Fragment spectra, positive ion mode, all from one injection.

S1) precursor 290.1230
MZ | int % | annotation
83.0494 | 19 | C5H7O+
85.0286 | 8 | C4H5O2+
97.0285 | 12 | C5H5O2+ (C7H15NO5 lost)
111.0441 | 100 | C6H7O2+ (C6H13NO5 lost)
122.0601 | 8 | C7H8NO+ (C5H12O6 lost)
127.0390 | 9 | C6H7O3+ (C6H13NO4 lost)
128.0707 | 23 | C6H10NO2+ (C6H10O5 lost)
140.0706 | 7 | C7H10NO2+ (C5H10O5 lost)
144.0656 | 7 | C6H10NO3+ (C6H10O4 lost)
146.0814 | 22 | C6H12NO3+ (C6H8O4 lost)
158.0813 | 8 | C7H12NO3+ (C5H8O4 lost)
162.0763 | 11 | C6H12NO4+ (C6H8O3 lost)
191.0389 | 19 | 
200.0442 | 25 | 
224.0920 | 31 | C11H14NO4+ (CH6O3 lost)
254.1017 | 15 | C12H16NO5+ (2 H2O lost)
272.1123 | 63 | C12H18NO6+ (H2O lost)
290.1231 | 83 | precursor
Result: Ion formula C12H20NO7+; adduct and structure open. Elutes at 0.6 min.

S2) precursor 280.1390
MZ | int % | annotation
84.0809 | 7 | 
85.0286 | 4 | C4H5O2+ (C7H17NO5 lost)
97.0285 | 8 | C5H5O2+ (C6H17NO5 lost)
102.0913 | 4 | 
114.0914 | 10 | C6H12NO+ (C5H10O6 lost)
118.0862 | 31 | C5H12NO2+ (C6H10O5 lost)
127.0389 | 7 | C6H7O3+ (C5H15NO4 lost)
130.0862 | 11 | 
143.0577 | 5 | 
150.0913 | 4 | C9H12NO+ (C2H10O6 lost)
160.0970 | 8 | C7H14NO3+ (C4H8O4 lost)
196.0968 | 7 | C10H14NO3+ (CH8O4 lost)
198.1124 | 19 | C10H16NO3+ (CH6O4 lost)
216.1233 | 61 | C10H18NO4+ (CH2O2 + H2O lost)
234.1337 | 14 | C10H20NO5+ (CH2O2 lost)
244.1179 | 62 | C11H18NO5+ (2 H2O lost)
262.1284 | 100 | C11H20NO6+ (H2O lost)
280.1389 | 6 | precursor
Result: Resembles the [M+H]+ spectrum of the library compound (CC(C)CC(NC(C=O)C(O)C(O)C(O)CO)C(=O)O, m/z 294.1547); the precursor differs by -CH2. Formula C11H21NO7, [M+H]+. Suggests one CH2 fewer (demethylated form or lower homolog). The link is tentative. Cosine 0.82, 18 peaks. Elutes at 0.6 min.

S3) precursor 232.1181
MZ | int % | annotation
86.0602 | 7 | C4H8NO+ (C6H10O4 lost)
87.0442 | 14 | C4H7O2+ (C6H11NO3 lost)
88.0758 | 34 | C4H10NO+ (C6H8O4 lost)
97.0285 | 8 | C5H5O2+ (C5H13NO3 lost)
99.0441 | 6 | C5H7O2+ (C5H11NO3 lost)
100.0757 | 16 | C5H10NO+ (C5H8O4 lost)
112.0757 | 5 | C6H10NO+ (C4H8O4 lost)
117.0547 | 6 | C5H9O3+ (C5H9NO2 lost)
127.0390 | 8 | C6H7O3+ (C4H11NO2 lost)
128.0706 | 10 | C6H10NO2+ (C4H8O3 lost)
143.0578 | 9 | 
154.0864 | 9 | C8H12NO2+ (C2H6O3 lost)
166.0863 | 14 | C9H12NO2+ (CH6O3 lost)
168.1020 | 41 | C9H14NO2+ (CH2O2 + H2O lost)
172.0968 | 8 | C8H14NO3+ (C2H4O2 lost)
196.0969 | 17 | C10H14NO3+ (2 H2O lost)
214.1076 | 74 | C10H16NO4+ (H2O lost)
232.1181 | 100 | precursor
Result: Ion formula C10H18NO5+; adduct and structure open. Elutes at 0.6 min.

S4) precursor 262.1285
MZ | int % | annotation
84.0810 | 16 | C5H10N+ (C6H10O6 lost)
85.0285 | 5 | C4H5O2+ (C7H15NO4 lost)
97.0285 | 16 | C5H5O2+ (C6H15NO4 lost)
102.0914 | 6 | C5H12NO+ (C6H8O5 lost)
112.0392 | 7 | C5H6NO2+ (C6H14O4 lost)
114.0915 | 4 | C6H12NO+ (C5H8O5 lost)
118.0863 | 40 | C5H12NO2+ (C6H8O4 lost)
127.0390 | 11 | C6H7O3+ (C5H13NO3 lost)
130.0863 | 16 | C6H12NO2+ (C5H8O4 lost)
143.0578 | 11 | 
150.0914 | 8 | C9H12NO+ (C2H8O5 lost)
161.0685 | 7 | 
196.0968 | 10 | C10H14NO3+ (CH6O3 lost)
198.1125 | 34 | C10H16NO3+ (CH2O2 + H2O lost)
216.1233 | 100 | C10H18NO4+ (CH2O2 lost)
234.1338 | 13 | C10H20NO5+ (CO lost)
244.1180 | 99 | C11H18NO5+ (H2O lost)
262.1284 | 83 | precursor
Result: Ion formula C11H20NO6+; adduct and structure open. Elutes at 0.6 min.

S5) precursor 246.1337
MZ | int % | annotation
86.0965 | 1 | 
94.0652 | 1 | 
111.0441 | 2 | 
114.0550 | 3 | 
118.0862 | 3 | 
122.0964 | 4 | 
127.0628 | 3 | 
128.0705 | 3 | 
129.0546 | 1 | 
136.1122 | 1 | 
140.1070 | 1 | 
145.0735 | 2 | 
154.1227 | 3 | 
164.1071 | 2 | 
182.1176 | 26 | C10H16NO2+ (CH2O2 + H2O lost)
200.1282 | 100 | C10H18NO3+ (CH2O2 lost)
228.1234 | 9 | C11H18NO4+ (H2O lost)
246.1340 | 28 | precursor
Result: Likely formula C11H19NO5 ([M+H]+, ion C11H20NO5+). Elutes at 0.7 min.

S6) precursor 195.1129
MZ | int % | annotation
87.0442 | 78 | C4H7O2+ (C6H8N2 lost)
88.0760 | 1 | 
100.0758 | 2 | 
108.0443 | 1 | 
109.0761 | 54 | C6H9N2+ (C4H6O2 lost)
121.0760 | 1 | 
123.0915 | 3 | 
135.0917 | 1 | 
136.0477 | 2 | 
136.0995 | 3 | 
137.0710 | 1 | 
149.0704 | 2 | 
149.1072 | 2 | 
151.1232 | 1 | 
163.0871 | 1 | 
177.0663 | 1 | 
177.1020 | 2 | 
195.1126 | 100 | precursor
Result: Ion formula C10H15N2O2+; adduct and structure open. Elutes at 0.7 min.

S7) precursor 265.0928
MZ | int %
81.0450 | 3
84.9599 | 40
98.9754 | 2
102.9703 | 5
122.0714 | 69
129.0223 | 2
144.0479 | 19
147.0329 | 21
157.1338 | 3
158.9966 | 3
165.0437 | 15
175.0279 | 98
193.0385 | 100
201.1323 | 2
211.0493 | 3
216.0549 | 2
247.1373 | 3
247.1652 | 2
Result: Not annotated. Elutes at 0.7 min.

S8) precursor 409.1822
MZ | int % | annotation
86.0965 | 6 | C5H12N+
148.0605 | 9 | C5H10NO4+
150.0915 | 30 | C9H12NO+
164.1073 | 7 | C10H14NO+
180.1022 | 7 | C10H14NO2+
182.1176 | 9 | C10H16NO2+
198.1123 | 8 | C10H16NO3+
216.0876 | 5 | C9H14NO5+ (C7H15NO5 lost)
216.1232 | 18 | C10H18NO4+ (C6H11NO6 lost)
226.0714 | 10 | 
247.1288 | 13 | C10H19N2O5+ (C6H10O5 lost)
307.1287 | 5 | C15H19N2O5+ (CH10O5 lost)
325.1389 | 100 | C15H21N2O6+ (CH8O4 lost)
337.1371 | 6 | 
355.1497 | 20 | C16H23N2O7+ (3 H2O lost)
373.1606 | 45 | C16H25N2O8+ (2 H2O lost)
391.1713 | 14 | C16H27N2O9+ (H2O lost)
409.1855 | 4 | precursor
Result: Likely formula C16H28N2O10 ([M+H]+, ion C16H29N2O10+). Class: Carboxylic acids and derivatives. Elutes at 0.7 min.
Structure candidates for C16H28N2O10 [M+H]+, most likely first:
- N-(1-deoxyfructos-1-yl)-valyl-glutamate, CC(C)C(NCC1(O)OCC(O)C(O)C1O)C(=O)NC(CCC(=O)O)C(=O)O, p=0.11
- N-(1-deoxyfructos-1-yl)-isoleucyl-aspartate, CCC(C)C(NCC1(O)OCC(O)C(O)C1O)C(=O)NC(CC(=O)O)C(=O)O, p=0.03
- CC(C)C(NCC(=O)C(O)C(O)C(O)CO)C(=O)NC(CCC(=O)O)C(=O)O (in silico), p=0.03
- none of these, p=0.83

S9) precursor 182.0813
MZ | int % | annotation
87.0442 | 43 | 
91.0543 | 8 | C7H7+ (C2H5NO3 lost)
95.0492 | 3 | C6H7O+ (C3H5NO2 lost)
96.0444 | 50 | 
110.0602 | 1 | 
119.0492 | 22 | C8H7O+ (CH5NO2 lost)
123.0441 | 37 | C7H7O2+ (C2H5NO lost)
136.0757 | 100 | C8H10NO+ (CH2O2 lost)
147.0441 | 20 | C9H7O2+ (H2O + NH3 lost)
164.0706 | 3 | 
165.0548 | 43 | C9H9O3+ (NH3 lost)
182.0811 | 42 | precursor
Result: [M+H]+ of C9H11NO3. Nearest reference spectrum Tyrosine, NC(Cc1ccc(O)cc1)C(=O)O; the fit is partial, so an isomer is as likely. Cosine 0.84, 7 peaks. Elutes at 0.7 min.

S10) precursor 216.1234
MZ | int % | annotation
84.9598 | 9 | 
86.0602 | 20 | C4H8NO+ (C6H10O3 lost)
87.0680 | 13 | 
88.0758 | 41 | C4H10NO+ (C6H8O3 lost)
98.0965 | 15 | C6H12N+ (C4H6O4 lost)
110.0601 | 9 | C6H8NO+ (C4H10O3 lost)
111.0441 | 10 | C6H7O2+ (C4H11NO2 lost)
127.0628 | 25 | 
128.0707 | 18 | C6H10NO2+ (C4H8O2 lost)
138.0913 | 20 | C8H12NO+ (C2H6O3 lost)
145.0734 | 13 | 
152.1070 | 21 | C9H14NO+ (CH2O2 + H2O lost)
156.1021 | 20 | C8H14NO2+ (C2H4O2 lost)
170.1175 | 16 | C9H16NO2+ (CH2O2 lost)
180.1019 | 35 | C10H14NO2+ (2 H2O lost)
193.0385 | 9 | 
198.1125 | 100 | C10H16NO3+ (H2O lost)
216.1235 | 87 | precursor
Result: Ion formula C10H18NO4+; adduct and structure open. Elutes at 0.7 min.

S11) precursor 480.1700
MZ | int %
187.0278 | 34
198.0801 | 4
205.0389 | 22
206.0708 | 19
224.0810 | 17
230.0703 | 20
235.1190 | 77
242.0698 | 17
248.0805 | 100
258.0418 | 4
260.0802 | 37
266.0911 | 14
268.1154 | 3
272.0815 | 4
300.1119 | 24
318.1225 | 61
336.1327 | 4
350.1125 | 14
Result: No confident match or formula. Elutes at 0.8 min.

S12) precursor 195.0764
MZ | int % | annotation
87.0443 | 10 | C4H7O2+ (C5H4N2O lost)
88.0758 | 8 | 
108.0447 | 4 | C6H6NO+ (C3H5NO2 lost)
109.0761 | 7 | C6H9N2+ (C3H2O3 lost)
123.0916 | 2 | 
125.0711 | 100 | C6H9N2O+ (C3H2O2 lost)
126.0551 | 5 | C6H8NO2+ (C3H3NO lost)
135.0916 | 2 | 
137.1073 | 4 | 
149.0711 | 2 | 
149.1077 | 3 | 
151.1232 | 2 | 
153.0660 | 22 | C7H9N2O2+ (C2H2O lost)
171.0766 | 3 | 
177.0664 | 2 | 
177.1025 | 3 | 
195.0764 | 67 | precursor
Result: Ion formula C9H11N2O3+; adduct and structure open. Elutes at 0.9 min.

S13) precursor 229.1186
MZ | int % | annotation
97.0762 | 19 | C5H9N2+ (C5H8O4 lost)
109.0763 | 6 | C6H9N2+ (C4H8O4 lost)
123.0916 | 3 | 
139.0867 | 15 | C7H11N2O+ (C3H6O3 lost)
141.0659 | 7 | C6H9N2O2+ (C4H8O2 lost)
151.0868 | 5 | C8H11N2O+ (C2H6O3 lost)
163.0860 | 1 | 
165.1026 | 3 | 
167.0817 | 15 | C8H11N2O2+ (C2H6O2 lost)
169.0956 | 2 | 
175.0868 | 12 | C10H11N2O+ (3 H2O lost)
179.0814 | 3 | 
181.0973 | 2 | 
183.1121 | 1 | 
193.0973 | 10 | C10H13N2O2+ (2 H2O lost)
197.0921 | 15 | C9H13N2O3+ (CH4O lost)
211.1079 | 100 | C10H15N2O3+ (H2O lost)
229.1185 | 78 | precursor
Result: Likely formula C10H16N2O4 ([M+H]+, ion C10H17N2O4+). Elutes at 0.9 min.

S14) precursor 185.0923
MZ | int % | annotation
97.0760 | 1 | 
98.0601 | 4 | C5H8NO+ (C3H5NO2 lost)
107.0604 | 1 | 
114.0548 | 1 | 
121.0760 | 2 | C7H9N2+ (CH2O2 + H2O lost)
125.0709 | 11 | C6H9N2O+ (C2H4O2 lost)
137.0710 | 6 | C7H9N2O+ (CH4O2 lost)
139.0865 | 10 | C7H11N2O+ (CH2O2 lost)
149.0710 | 18 | C8H9N2O+ (2 H2O lost)
157.0973 | 31 | C7H13N2O2+ (CO lost)
159.0327 | 1 | 
167.0816 | 23 | C8H11N2O2+ (H2O lost)
167.1176 | 1 | 
185.0921 | 100 | precursor
Result: Ion formula C8H13N2O3+; adduct and structure open. Elutes at 0.9 min.

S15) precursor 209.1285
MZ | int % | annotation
85.0285 | 2 | C4H5O2+ (C7H12N2 lost)
87.0442 | 40 | C4H7O2+ (C7H10N2 lost)
123.0917 | 35 | C7H11N2+ (C4H6O2 lost)
135.0915 | 1 | 
137.1073 | 4 | C8H13N2+ (C3H4O2 lost)
144.9946 | 2 | 
147.0105 | 1 | 
149.1078 | 2 | 
150.0549 | 4 | C8H8NO2+ (C3H9N lost)
150.1152 | 2 | 
163.0054 | 2 | 
163.0869 | 1 | 
172.9897 | 1 | 
177.1025 | 7 | C10H13N2O+ (CH4O lost)
191.0006 | 5 | 
191.0296 | 1 | 
191.0816 | 1 | 
209.1286 | 100 | precursor
Result: Ion formula C11H17N2O2+; adduct and structure open. Elutes at 0.9 min.

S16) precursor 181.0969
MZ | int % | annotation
84.0446 | 6 | C4H6NO+ (C5H7NO lost)
94.0651 | 2 | C6H8N+ (C3H5NO2 lost)
96.0445 | 4 | C5H6NO+ (C4H7NO lost)
98.0603 | 3 | C5H8NO+ (C4H5NO lost)
111.9686 | 2 | 
122.0602 | 3 | C7H8NO+ (C2H5NO lost)
123.0553 | 3 | C6H7N2O+ (C3H6O lost)
123.0918 | 2 | C7H11N2+ (C2H2O2 lost)
125.0707 | 2 | C6H9N2O+ (C3H4O lost)
135.0914 | 4 | C8H11N2+ (CH2O2 lost)
137.0709 | 2 | C7H9N2O+ (C2H4O lost)
137.1076 | 2 | C8H13N2+ (CO2 lost)
138.0789 | 6 | C7H10N2O+•
139.0865 | 7 | C7H11N2O+ (C2H2O lost)
140.0707 | 1 | C7H10NO2+ (C2H3N lost)
163.0866 | 10 | C9H11N2O+ (H2O lost)
164.0709 | 2 | C9H10NO2+ (NH3 lost)
181.0970 | 100 | precursor
Result: Ion formula C9H13N2O2+; adduct and structure open. Elutes at 1.1 min.

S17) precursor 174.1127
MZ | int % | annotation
86.0602 | 4 | 
86.0965 | 4 | C5H12N+ (C3H4O3 lost)
87.0442 | 3 | 
100.1121 | 16 | C6H14N+ (C2H2O3 lost)
104.0708 | 1 | 
110.0965 | 2 | 
112.0757 | 2 | 
114.0551 | 3 | 
118.0499 | 2 | 
126.0914 | 11 | C7H12NO+ (CH4O2 lost)
128.0706 | 5 | C6H10NO2+ (C2H6O lost)
128.1071 | 100 | C7H14NO+ (CH2O2 lost)
144.1021 | 1 | 
146.0603 | 1 | 
146.1177 | 2 | 
156.0653 | 1 | 
156.1021 | 3 | 
174.1120 | 7 | precursor
Result: Ion formula C8H16NO3+; adduct and structure open. Class: Carboxylic acids and derivatives. Elutes at 1.1 min.

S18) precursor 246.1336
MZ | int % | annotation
85.0286 | 2 | 
111.0442 | 2 | 
118.0863 | 4 | 
122.0963 | 3 | 
126.0550 | 2 | 
127.0629 | 3 | 
128.0705 | 3 | 
129.0548 | 2 | 
136.1122 | 2 | 
140.1071 | 5 | C8H14NO+ (C3H6O4 lost)
145.0738 | 2 | 
154.1228 | 3 | 
164.1073 | 3 | 
182.1177 | 28 | C10H16NO2+ (CH2O2 + H2O lost)
200.1282 | 100 | C10H18NO3+ (CH2O2 lost)
202.9638 | 4 | 
228.1232 | 9 | C11H18NO4+ (H2O lost)
246.1333 | 38 | precursor
Result: Likely formula C11H19NO5 ([M+H]+, ion C11H20NO5+). Class: Carboxylic acids and derivatives. Elutes at 1.1 min.

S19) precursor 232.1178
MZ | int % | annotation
88.0759 | 27 | C4H10NO+ (C6H8O4 lost)
98.0601 | 23 | C5H8NO+ (C5H10O4 lost)
99.0441 | 21 | C5H7O2+ (C5H11NO3 lost)
100.0758 | 20 | C5H10NO+ (C5H8O4 lost)
114.0914 | 18 | C6H12NO+ (C4H6O4 lost)
117.0546 | 22 | C5H9O3+ (C5H9NO2 lost)
124.0760 | 14 | C7H10NO+ (C3H8O4 lost)
127.0388 | 13 | C6H7O3+ (C4H11NO2 lost)
128.0705 | 20 | C6H10NO2+ (C4H8O3 lost)
142.0865 | 28 | C7H12NO2+ (C3H6O3 lost)
144.1017 | 16 | C7H14NO2+ (C3H4O3 lost)
152.0711 | 16 | C8H10NO2+ (C2H8O3 lost)
166.0865 | 16 | C9H12NO2+ (CH6O3 lost)
172.0969 | 15 | C8H14NO3+ (C2H4O2 lost)
186.1125 | 76 | C9H16NO3+ (CH2O2 lost)
196.0967 | 17 | C10H14NO3+ (2 H2O lost)
214.1076 | 92 | C10H16NO4+ (H2O lost)
232.1181 | 100 | precursor
Result: Ion formula C10H18NO5+; adduct and structure open. Elutes at 1.2 min.

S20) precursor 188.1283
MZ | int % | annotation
75.0443 | 2 | 
86.0602 | 8 | C4H8NO+ (C5H10O2 lost)
86.0966 | 17 | C5H12N+ (C4H6O3 lost)
93.0700 | 2 | 
98.0601 | 1 | 
100.0757 | 4 | 
108.0809 | 1 | 
110.0601 | 1 | 
110.0965 | 8 | C7H12N+ (C2H6O3 lost)
124.1121 | 3 | 
128.0707 | 4 | C6H10NO2+ (C3H8O lost)
128.1071 | 6 | C7H14NO+ (C2H4O2 lost)
132.0656 | 11 | C5H10NO3+ (C4H8 lost)
142.1228 | 100 | C8H16NO+ (CH2O2 lost)
156.1017 | 1 | 
160.1334 | 11 | C8H18NO2+ (CO lost)
170.0809 | 1 | 
188.1281 | 17 | precursor
Result: Ion formula C9H18NO3+; adduct and structure open. Class: Carboxylic acids and derivatives. Elutes at 1.3 min.

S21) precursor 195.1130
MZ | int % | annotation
88.0758 | 1 | C4H10NO+ (C6H5NO lost)
109.0761 | 1 | C6H9N2+ (C4H6O2 lost)
125.0710 | 24 | C6H9N2O+ (C4H6O lost)
135.0921 | 2 | C8H11N2+ (C2H4O2 lost)
137.1073 | 1 | C8H13N2+ (C2H2O2 lost)
149.1075 | 4 | C9H13N2+ (CH2O2 lost)
153.0659 | 5 | C7H9N2O2+ (C3H6 lost)
177.1025 | 3 | C10H13N2O+ (H2O lost)
195.1128 | 100 | precursor
Result: Likely formula C10H14N2O2 ([M+H]+, ion C10H15N2O2+). Elutes at 1.3 min.
Structure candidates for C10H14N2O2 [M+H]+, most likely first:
- O=C1C2CCCN2C(=O)C2CCCN12, p=0.47
- C=CCC1NC(=O)C2CCCN2C1=O, p=0.15
- 3,6-bis(prop-2-enyl)piperazine-2,5-dione, C=CCC1NC(=O)C(CC=C)NC1=O, p=0.06
- none of these, p=0.32

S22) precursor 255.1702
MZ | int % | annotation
95.0603 | 3 | C5H7N2+ (C8H16O3 lost)
107.0603 | 1 | 
109.0761 | 4 | C6H9N2+ (C7H14O3 lost)
111.0918 | 2 | C6H11N2+ (C7H12O3 lost)
114.0914 | 3 | C6H12NO+ (C7H11NO2 lost)
124.0994 | 6 | 
139.1231 | 49 | C8H15N2+ (C5H8O3 lost)
149.0709 | 4 | 
165.1388 | 16 | C10H17N2+ (C3H6O3 lost)
167.0818 | 5 | C8H11N2O2+ (C5H12O lost)
185.0921 | 8 | C8H13N2O3+ (C5H10 lost)
195.1136 | 1 | 
195.1331 | 1 | 
196.1160 | 2 | 
225.1242 | 2 | C11H17N2O3+ (C2H6 lost)
237.1237 | 2 | 
237.1598 | 10 | C13H21N2O2+ (H2O lost)
255.1703 | 100 | precursor
Result: Best ion formula, uncertain: C13H23N2O3+. This ion alone may not settle the call. Elutes at 1.4 min.

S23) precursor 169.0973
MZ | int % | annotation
109.0761 | 58 | C6H9N2+ (C2H4O2 lost)
121.0843 | 2 | 
123.0916 | 3 | 
151.0867 | 100 | C8H11N2O+ (H2O lost)
169.0973 | 82 | precursor
Result: Likely formula C8H12N2O2 ([M+H]+, ion C8H13N2O2+). Elutes at 1.5 min.

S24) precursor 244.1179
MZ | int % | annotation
84.0808 | 3 | C5H10N+ (C6H8O5 lost)
97.0285 | 6 | C5H5O2+ (C6H13NO3 lost)
99.0441 | 1 | 
100.0757 | 23 | C5H10NO+ (C6H8O4 lost)
109.0285 | 2 | 
110.0599 | 2 | 
112.0757 | 15 | C6H10NO+ (C5H8O4 lost)
124.0758 | 4 | C7H10NO+ (C4H8O4 lost)
136.0758 | 3 | 
152.0710 | 2 | 
164.0706 | 6 | C9H10NO2+ (C2H8O3 lost)
178.0866 | 1 | 
180.1019 | 2 | 
196.0968 | 10 | C10H14NO3+ (CH4O2 lost)
198.1487 | 3 | 
208.0969 | 71 | C11H14NO3+ (2 H2O lost)
226.1076 | 23 | C11H16NO4+ (H2O lost)
244.1179 | 100 | precursor
Result: Ion formula C11H18NO5+; adduct and structure open. Elutes at 1.8 min.
Structure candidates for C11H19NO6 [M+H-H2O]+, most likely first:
- O=C1CCCCN1CC1(O)OC(CO)C(O)C1O (in silico), p=0.09
- O=C1CCCCN1CC1(O)OCC(O)C(O)C1O (in silico), p=0.04
- none of these, p=0.87

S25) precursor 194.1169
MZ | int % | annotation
84.9598 | 1 | 
99.0440 | 3 | C5H7O2+ (C6H9N lost)
107.0491 | 4 | C7H7O+ (C4H9NO lost)
108.0807 | 1 | 
120.0805 | 1 | 
124.9101 | 1 | 
135.0440 | 49 | C8H7O2+ (C3H9N lost)
145.0501 | 1 | 
146.0598 | 1 | 
148.0754 | 1 | 
149.0605 | 1 | 
159.0655 | 1 | 
171.0497 | 1 | 
176.0318 | 3 | 
176.0699 | 3 | 
194.1173 | 100 | precursor
Result: Ion formula C11H16NO2+; adduct and structure open. Elutes at 1.8 min.

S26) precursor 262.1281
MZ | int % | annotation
84.0811 | 1 | 
97.0284 | 9 | C5H5O2+ (C6H15NO4 lost)
98.0602 | 2 | 
100.0758 | 30 | C5H10NO+ (C6H10O5 lost)
112.0757 | 22 | C6H10NO+ (C5H10O5 lost)
128.0708 | 2 | 
144.0656 | 5 | C6H10NO3+ (C5H10O3 lost)
152.1074 | 1 | 
157.0862 | 2 | 
164.0706 | 4 | C9H10NO2+ (C2H10O4 lost)
178.0865 | 2 | 
196.0967 | 16 | C10H14NO3+ (CH6O3 lost)
198.1480 | 3 | 
208.0970 | 54 | C11H14NO3+ (3 H2O lost)
216.1233 | 7 | C10H18NO4+ (CH2O2 lost)
226.1077 | 24 | C11H16NO4+ (2 H2O lost)
244.1182 | 100 | C11H18NO5+ (H2O lost)
244.1552 | 5 | 
Result: Likely formula C11H19NO6 ([M+H]+, ion C11H20NO6+). Class: Organooxygen compounds. Elutes at 1.9 min.
Structure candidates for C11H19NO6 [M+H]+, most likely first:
- O=C1CCCCN1CC1(O)OC(CO)C(O)C1O (in silico), p=0.12
- CC1CCC(=O)N1CC1(O)OCC(O)C(O)C1O, p=0.07
- O=C1CCCCN1CC1(O)OCC(O)C(O)C1O (in silico), p=0.05
- O=C1CCCCN1C1OC(CO)C(O)C(O)C1O, p=0.05
- none of these, p=0.71

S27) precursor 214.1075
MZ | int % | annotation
81.0338 | 10 | C5H5O+ (C5H11NO3 lost)
88.0759 | 13 | C4H10NO+ (C6H6O3 lost)
98.0602 | 8 | C5H8NO+ (C5H8O3 lost)
99.0441 | 42 | C5H7O2+ (C5H9NO2 lost)
110.0601 | 9 | C6H8NO+ (C4H8O3 lost)
112.0756 | 7 | C6H10NO+ (C4H6O3 lost)
117.0547 | 100 | C5H9O3+ (C5H7NO lost)
124.0760 | 11 | C7H10NO+ (C3H6O3 lost)
141.0003 | 15 | 
143.0576 | 6 | 
150.0917 | 9 | C9H12NO+ (CH2O2 + H2O lost)
152.0704 | 5 | C8H10NO2+ (C2H6O2 lost)
158.0270 | 8 | 
168.1016 | 13 | C9H14NO2+ (CH2O2 lost)
168.1383 | 8 | 
178.0860 | 8 | C10H12NO2+ (2 H2O lost)
196.0964 | 23 | C10H14NO3+ (H2O lost)
214.1072 | 87 | precursor
Result: Ion formula C10H16NO4+; adduct and structure open. Elutes at 1.9 min.

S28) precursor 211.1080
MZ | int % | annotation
84.9598 | 5 | 
98.0599 | 5 | C5H8NO+ (C5H7NO2 lost)
108.0810 | 2 | C7H10N+ (C3H5NO3 lost)
112.0757 | 11 | C6H10NO+ (C4H5NO2 lost)
113.0710 | 2 | C5H9N2O+ (C5H6O2 lost)
124.0756 | 4 | C7H10NO+ (C3H5NO2 lost)
126.0914 | 18 | C7H12NO+ (C3H3NO2 lost)
134.0602 | 6 | C8H8NO+ (C2H7NO2 lost)
140.0714 | 4 | C7H10NO2+ (C3H5NO lost)
149.1076 | 2 | C9H13N2+ (CH2O3 lost)
150.0913 | 10 | C9H12NO+ (CH3NO2 lost)
151.0865 | 5 | C8H11N2O+ (C2H4O2 lost)
152.0708 | 39 | C8H10NO2+ (C2H5NO lost)
165.1024 | 39 | C9H13N2O+ (CH2O2 lost)
167.1182 | 42 | C9H15N2O+ (CO2 lost)
175.0273 | 2 | 
193.0974 | 17 | C10H13N2O2+ (H2O lost)
211.1078 | 100 | precursor
Result: Ion formula C10H15N2O3+; adduct and structure open. Elutes at 1.9 min.

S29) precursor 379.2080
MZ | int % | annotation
114.0913 | 3 | 
150.0915 | 30 | C9H12NO+
154.0863 | 4 | 
164.1070 | 4 | 
180.1020 | 9 | C10H14NO2+ (C6H17NO6 lost)
182.1177 | 16 | C10H16NO2+ (C6H15NO6 lost)
196.0969 | 11 | C10H14NO3+ (C6H17NO5 lost)
198.1123 | 13 | C10H16NO3+ (C6H15NO5 lost)
216.1234 | 20 | C10H18NO4+ (C6H13NO4 lost)
217.1550 | 15 | C10H21N2O3+ (C6H10O5 lost)
244.1172 | 3 | 
249.1599 | 9 | C14H21N2O2+ (C2H10O6 lost)
277.1555 | 4 | 
295.1651 | 100 | C15H23N2O4+ (CH8O4 lost)
307.1651 | 3 | 
325.1757 | 22 | C16H25N2O5+ (3 H2O lost)
343.1868 | 38 | C16H27N2O6+ (2 H2O lost)
361.1974 | 14 | C16H29N2O7+ (H2O lost)
Result: Likely formula C16H30N2O8 ([M+H]+, ion C16H31N2O8+). Class: Carboxylic acids and derivatives. Elutes at 1.9 min.
Structure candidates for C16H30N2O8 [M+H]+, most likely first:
- CC(C)C(NC(=O)C(NCC(=O)C(O)C(O)C(O)CO)C(C)C)C(=O)O (in silico), p=0.15
- CC(C)C(NC(=O)C(NCC1(O)OCC(O)C(O)C1O)C(C)C)C(=O)O (in silico), p=0.04
- none of these, p=0.81

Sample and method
Species: Fusarium culmorum and Serratia plymuthica
MS platform: Q-Exactive
Preparation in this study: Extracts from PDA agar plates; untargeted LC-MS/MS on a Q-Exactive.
Treatment: co-culture interaction zone
Medium: PDA agar
Title: Fusarium - Serratia Interaction
Tags: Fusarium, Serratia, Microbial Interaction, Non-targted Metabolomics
